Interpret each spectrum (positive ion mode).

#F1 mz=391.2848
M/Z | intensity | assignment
69.0337 | 8 | C4H5O+
95.0856 | 14 | C7H11+
123.0400 | 12 | 
129.0654 | 8 | 
135.1144 | 6 | 
147.1147 | 11 | 
149.1313 | 14 | C11H17+
159.0818 | 6 | 
161.1333 | 10 | 
173.1307 | 16 | 
185.1290 | 9 | 
193.1204 | 6 | 
195.1319 | 6 | 
199.1471 | 16 | C15H19+
209.1329 | 9 | C16H17+
213.1591 | 9 | 
227.1712 | 10 | 
241.1540 | 6 | 
241.1933 | 11 | 
245.1493 | 10 | 
255.2107 | 10 | C19H27+
259.1685 | 7 | C17H23O2+
286.1277 | 8 | 
337.2521 | 76 | C24H33O+ (loss of 3 H2O)
338.2547 | 14 | 
355.2613 | 100 | C24H35O2+ (loss of 2 H2O)
356.2685 | 11 | 
373.2749 | 12 | 
Annotation: Ion formula C24H39O4+; adduct and structure open. Class: Steroids and steroid derivatives.
Candidates, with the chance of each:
- 3a,7k-chenodeoxy-cholic-acid, CC(CCC(=O)O)C1CCC2C3C(=O)CC4CC(O)CCC4(C)C3CCC12C as [M+H]+, p=0.07
- 3beta,19-Dihydroxychol-5-en-24-oic Acid, CC(CCC(=O)O)C1CCC2C3CC=C4CC(O)CCC4(CO)C3CCC12C as [M+H]+, p=0.06
- 7alpha-hydroxy-3-oxo-5beta-cholan-24-oate, CC(CCC(=O)O)C1CCC2C3C(O)CC4CC(=O)CCC4(C)C3CCC12C as [M+H]+, p=0.04
- Muricholic acid, CC(CCC(=O)O)C1CCC2C3C(O)C(O)C4CC(O)CCC4(C)C3CCC12C as [M+H-H2O]+, p=0.04
- other, p=0.79

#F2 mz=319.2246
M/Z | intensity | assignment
69.0697 | 6 | C5H9+
79.0551 | 10 | 
81.0704 | 11 | C6H9+
83.0863 | 6 | C6H11+
87.0435 | 17 | C4H7O2+
91.0542 | 14 | C7H7+
93.0706 | 9 | C7H9+
95.0845 | 9 | C7H11+
103.0530 | 5 | 
105.0707 | 27 | 
109.0997 | 18 | 
115.0385 | 7 | C5H7O3+
119.0851 | 29 | C9H11+
125.0591 | 10 | C7H9O2+
129.0690 | 6 | C10H9+
131.0850 | 8 | C10H11+
133.1007 | 16 | C10H13+
135.1171 | 8 | C10H15+
147.0784 | 6 | 
147.1163 | 11 | C11H15+
149.0942 | 10 | 
169.0978 | 5 | 
175.1462 | 7 | 
189.1637 | 100 | C14H21+
199.1455 | 6 | 
273.2230 | 7 | 
301.2134 | 10 | 
319.2249 | 12 | C20H31O3+ precursor
Annotation: Ion formula C20H31O3+; adduct and structure open.
Candidates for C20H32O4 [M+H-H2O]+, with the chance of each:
- CCCCCC(O)C=CC1CCC(O)C1CC#CCCCC(=O)O, p=0.11
- other, p=0.89

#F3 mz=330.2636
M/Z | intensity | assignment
43.0543 | 37 | C3H7+
55.0544 | 59 | C4H7+
67.0547 | 97 | C5H7+
69.0701 | 70 | C5H9+
71.0496 | 36 | C4H7O+
71.0857 | 59 | C5H11+
79.0550 | 40 | C6H7+
81.0701 | 84 | C6H9+
83.0486 | 36 | C5H7O+
83.0859 | 68 | C6H11+
85.1018 | 43 | C6H13+
93.0693 | 87 | C7H9+
95.0857 | 100 | C7H11+
97.1011 | 45 | C7H13+
99.0817 | 44 | 
105.0691 | 42 | C8H9+
109.1014 | 96 | C8H13+
113.0963 | 33 | C7H13O+
119.0858 | 36 | C9H11+
121.1014 | 60 | C9H13+
133.1013 | 58 | C10H13+
135.1158 | 55 | C10H15+
137.0947 | 38 | 
139.1108 | 41 | C9H15O+
155.1062 | 54 | C9H15O2+
161.1314 | 42 | C12H17+
177.1274 | 38 | C12H17O+
277.2156 | 64 | C18H29O2+ (loss of 2 H2O + NH3)
Annotation: C18H36NO4+; most likely C18H32O4 as [M+NH4]+. No structure assigned.

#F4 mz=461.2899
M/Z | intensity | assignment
67.0547 | 3 | 
95.0836 | 3 | 
107.0849 | 3 | 
108.0433 | 3 | 
121.1007 | 3 | 
127.0373 | 3 | 
145.1009 | 2 | 
149.0955 | 3 | 
155.0857 | 3 | 
157.0842 | 3 | 
161.1311 | 3 | 
173.0932 | 4 | 
174.0976 | 2 | 
191.1056 | 3 | 
213.1264 | 2 | 
241.1932 | 2 | 
251.1801 | 11 | 
266.2217 | 3 | 
269.1892 | 18 | C19H25O+
287.1991 | 100 | C19H27O2+
288.2006 | 10 | 
317.2243 | 2 | 
361.2465 | 2 | 
425.2679 | 3 | 
443.2755 | 2 | 
461.2886 | 21 | C27H41O6+ precursor
Annotation: C27H41O6+; most likely C27H40O6 as [M+H]+. No structure assigned.

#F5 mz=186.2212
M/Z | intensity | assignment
41.0380 | 4 | C3H5+
57.0703 | 30 | C4H9+
67.0520 | 2 | 
72.0809 | 10 | C4H10N+
74.0966 | 18 | C4H12N+
91.0518 | 1 | 
97.0626 | 3 | 
99.9680 | 1 | 
115.9650 | 2 | 
124.9640 | 1 | 
125.8722 | 2 | 
128.1414 | 5 | 
130.1590 | 52 | C8H20N+ (loss of C4H8)
138.9778 | 5 | 
140.9073 | 3 | 
152.8984 | 4 | 
168.0905 | 1 | 
186.2209 | 100 | C12H28N+ precursor
Annotation: Ion formula C12H28N+; adduct and structure open.

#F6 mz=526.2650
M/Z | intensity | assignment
141.0182 | 4 | C6H5O4+
191.1054 | 7 | C12H15O2+
205.1219 | 13 | C13H17O2+
217.1201 | 2 | 
245.1537 | 5 | C16H21O2+
287.1992 | 100 | C19H27O2+
288.2017 | 11 | 
333.2069 | 3 | 
367.1350 | 4 | 
445.2195 | 3 | 
463.2317 | 88 | C25H35O8+ (loss of CH5NO2)
464.2344 | 13 | 
Annotation: C26H40NO10+; most likely C26H36O10 as [M+NH4]+. No structure assigned. Class: Prenol lipids.

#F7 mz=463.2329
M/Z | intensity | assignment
73.0283 | 4 | C3H5O2+
85.0283 | 15 | C4H5O2+
95.0119 | 4 | 
109.1006 | 4 | C8H13+
113.0228 | 11 | C5H5O3+
131.0344 | 5 | C5H7O4+
141.0180 | 60 | C6H5O4+
159.0283 | 17 | C6H7O5+
163.0736 | 4 | 
165.0915 | 10 | C10H13O2+
175.0745 | 6 | C11H11O2+
191.1058 | 89 | C12H15O2+
192.1084 | 10 | 
205.1214 | 96 | C13H17O2+
206.1241 | 3 | 
217.1202 | 18 | 
231.1358 | 3 | 
245.1531 | 20 | C16H21O2+
285.1817 | 7 | 
287.1988 | 100 | C19H27O2+
288.2020 | 12 | 
293.1903 | 3 | 
297.1837 | 4 | C20H25O2+
363.1382 | 3 | 
367.1369 | 12 | C18H23O8+ (loss of C7H12)
381.1530 | 3 | 
409.1945 | 2 | 
427.2099 | 3 | 
Annotation: Ion formula C25H35O8+; adduct and structure open.

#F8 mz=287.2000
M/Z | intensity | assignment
55.0542 | 16 | C4H7+
69.0693 | 11 | C5H9+
83.0862 | 12 | C6H11+
97.1013 | 9 | C7H13+
103.0759 | 5 | C5H11O2+
109.1010 | 10 | C8H13+
117.0702 | 5 | C9H9+
149.0592 | 47 | C9H9O2+
161.0576 | 7 | 
163.0747 | 38 | C10H11O2+
164.8727 | 12 | 
165.0909 | 28 | C10H13O2+
165.8733 | 6 | 
175.0755 | 21 | C11H11O2+
184.8604 | 4 | 
185.0962 | 6 | C13H13O+
189.0918 | 5 | 
191.1057 | 100 | C12H15O2+ (loss of C7H12)
192.1068 | 5 | 
203.1059 | 15 | C13H15O2+ (loss of C6H12)
205.1223 | 55 | C13H17O2+ (loss of C6H10)
217.1226 | 63 | C14H17O2+ (loss of C5H10)
219.1382 | 5 | C14H19O2+ (loss of C5H8)
227.1401 | 10 | 
231.1371 | 13 | C15H19O2+ (loss of C4H8)
243.1365 | 5 | C16H19O2+ (loss of C3H8)
245.1516 | 48 | 
287.2003 | 12 | C19H27O2+ precursor
Annotation: Ion formula C19H27O2+; adduct and structure open.

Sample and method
Sample origin: Homo sapiens
Acquired on: 6545 Q-TOF LC/MS
Study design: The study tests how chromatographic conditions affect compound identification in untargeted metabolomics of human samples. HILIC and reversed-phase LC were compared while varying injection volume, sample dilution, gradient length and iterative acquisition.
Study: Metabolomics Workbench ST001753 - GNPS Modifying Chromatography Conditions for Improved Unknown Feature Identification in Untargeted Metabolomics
Keywords: GNPS
